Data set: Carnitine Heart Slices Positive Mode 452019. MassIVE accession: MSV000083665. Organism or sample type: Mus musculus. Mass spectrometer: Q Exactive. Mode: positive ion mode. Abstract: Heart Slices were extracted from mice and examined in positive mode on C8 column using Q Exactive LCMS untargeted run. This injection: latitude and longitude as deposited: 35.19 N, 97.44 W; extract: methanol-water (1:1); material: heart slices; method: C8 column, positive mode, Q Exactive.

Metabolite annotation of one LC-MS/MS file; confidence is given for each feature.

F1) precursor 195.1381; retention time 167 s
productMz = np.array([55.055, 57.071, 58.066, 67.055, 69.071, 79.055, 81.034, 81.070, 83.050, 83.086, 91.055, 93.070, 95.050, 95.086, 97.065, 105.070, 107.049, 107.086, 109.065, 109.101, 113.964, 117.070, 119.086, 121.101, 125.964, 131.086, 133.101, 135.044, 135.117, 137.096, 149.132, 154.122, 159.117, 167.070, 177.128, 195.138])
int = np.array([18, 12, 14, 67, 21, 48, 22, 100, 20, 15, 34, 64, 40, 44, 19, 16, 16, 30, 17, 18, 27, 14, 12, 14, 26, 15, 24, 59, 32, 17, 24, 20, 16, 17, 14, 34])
ann = ["C4H7+", "C4H9+", "", "C5H7+", "C5H9+", "C6H7+", "C5H5O+", "C6H9+", "C5H7O+", "C6H11+", "C7H7+", "C7H9+", "C6H7O+", "C7H11+", "C6H9O+ (loss of C6H10O)", "C8H9+ (loss of C4H10O2)", "C7H7O+ (loss of C5H12O)", "C8H11+ (loss of C4H8O2)", "C7H9O+ (loss of C5H10O)", "C8H13+ (loss of C4H6O2)", "", "C9H9+ (loss of C3H10O2)", "C9H11+ (loss of C3H8O2)", "C9H13+ (loss of C3H6O2)", "", "C10H11+ (loss of C2H8O2)", "C10H13+ (loss of C2H6O2)", "", "C10H15+ (loss of C2H4O2)", "C9H13O+ (loss of C3H6O)", "C11H17+ (loss of CH2O2)", "", "C12H15+ (loss of 2 H2O)", "", "C12H17O+ (loss of H2O)", "C12H19O2+ (precursor)"]
ID: Ion formula C12H19O2+; adduct and structure open.

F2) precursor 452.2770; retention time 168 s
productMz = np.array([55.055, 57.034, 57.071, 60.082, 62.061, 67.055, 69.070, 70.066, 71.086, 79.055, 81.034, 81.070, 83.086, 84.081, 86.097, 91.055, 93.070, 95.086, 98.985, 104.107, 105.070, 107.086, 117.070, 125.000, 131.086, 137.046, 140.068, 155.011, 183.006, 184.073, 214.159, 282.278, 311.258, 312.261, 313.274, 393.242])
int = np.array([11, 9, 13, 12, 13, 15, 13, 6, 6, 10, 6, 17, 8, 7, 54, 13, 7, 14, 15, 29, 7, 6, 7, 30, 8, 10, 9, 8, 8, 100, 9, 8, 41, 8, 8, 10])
ann = ["C4H7+", "C3H5O+", "C4H9+", "C3H10N+", "C2H8NO+", "C5H7+", "C5H9+", "C4H8N+", "C5H11+", "C6H7+", "C5H5O+", "C6H9+", "C6H11+", "C5H10N+", "C5H12N+", "C7H7+", "C7H9+", "C7H11+", "H4O4P+", "C5H14NO+", "C8H9+", "C8H11+", "C9H9+", "C2H6O4P+", "C10H11+", "", "", "C3H8O5P+", "C4H8O6P+", "C5H15NO4P+", "C15H20N+", "", "C19H35O3+", "", "C19H37O3+", "C19H38O6P+ (loss of C2H5NO)"]
ID: Ion formula C21H43NO7P+; adduct and structure open. Class: Glycerophospholipids.

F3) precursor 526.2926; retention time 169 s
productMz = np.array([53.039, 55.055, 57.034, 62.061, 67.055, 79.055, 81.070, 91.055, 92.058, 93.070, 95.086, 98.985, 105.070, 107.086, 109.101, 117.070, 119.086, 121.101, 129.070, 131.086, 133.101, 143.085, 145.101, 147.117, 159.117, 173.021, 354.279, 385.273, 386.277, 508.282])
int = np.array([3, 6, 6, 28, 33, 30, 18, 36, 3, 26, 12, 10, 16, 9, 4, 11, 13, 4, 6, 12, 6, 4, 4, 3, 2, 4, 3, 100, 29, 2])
ann = ["", "C4H7+", "C3H5O+", "C2H8NO+", "C5H7+", "C6H7+", "C6H9+", "C7H7+", "", "C7H9+", "C7H11+", "H4O4P+", "C8H9+", "C8H11+", "C8H13+", "C9H9+", "C9H11+", "C9H13+", "C10H9+", "C10H11+", "C10H13+", "C11H11+", "C11H13+", "", "", "", "", "", "", ""]
ID: Fragments are those of a lysophosphatidylethanolamine. Mass fits LPE 22:6, C27H44NO7P, as [M+H]+.

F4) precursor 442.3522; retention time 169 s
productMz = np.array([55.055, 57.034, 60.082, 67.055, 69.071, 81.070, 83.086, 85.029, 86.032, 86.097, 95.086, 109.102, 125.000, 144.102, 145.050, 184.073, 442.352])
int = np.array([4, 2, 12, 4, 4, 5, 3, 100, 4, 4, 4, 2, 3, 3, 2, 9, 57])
ann = ["", "", "C3H10N+", "", "", "C6H9+", "", "C4H5O2+", "", "C5H12N+", "C7H11+", "", "", "", "", "", "C25H48NO5+ (precursor)"]
ID: [M+H]+ of CAR 18:1;O, C25H47NO5 (rule-based lipid annotation). The places of the oxygens and of any double bond are not determined.

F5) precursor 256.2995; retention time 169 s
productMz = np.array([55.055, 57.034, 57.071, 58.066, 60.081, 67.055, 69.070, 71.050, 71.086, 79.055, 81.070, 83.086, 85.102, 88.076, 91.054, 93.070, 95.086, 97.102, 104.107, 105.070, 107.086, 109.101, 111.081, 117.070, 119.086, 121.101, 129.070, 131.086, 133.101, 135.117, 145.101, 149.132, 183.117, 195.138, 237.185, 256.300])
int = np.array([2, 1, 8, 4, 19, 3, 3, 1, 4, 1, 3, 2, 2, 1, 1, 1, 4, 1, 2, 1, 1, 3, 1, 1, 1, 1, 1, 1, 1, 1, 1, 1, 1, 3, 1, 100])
ann = ["C4H7+", "", "C4H9+", "", "", "", "C5H9+", "", "C5H11+", "", "", "C6H11+", "C6H13+", "", "", "", "", "C7H13+", "", "", "", "", "", "", "", "", "", "", "", "", "", "", "", "", "", "C17H38N+ (precursor)"]
ID: Ion formula C17H38N+; adduct and structure open.
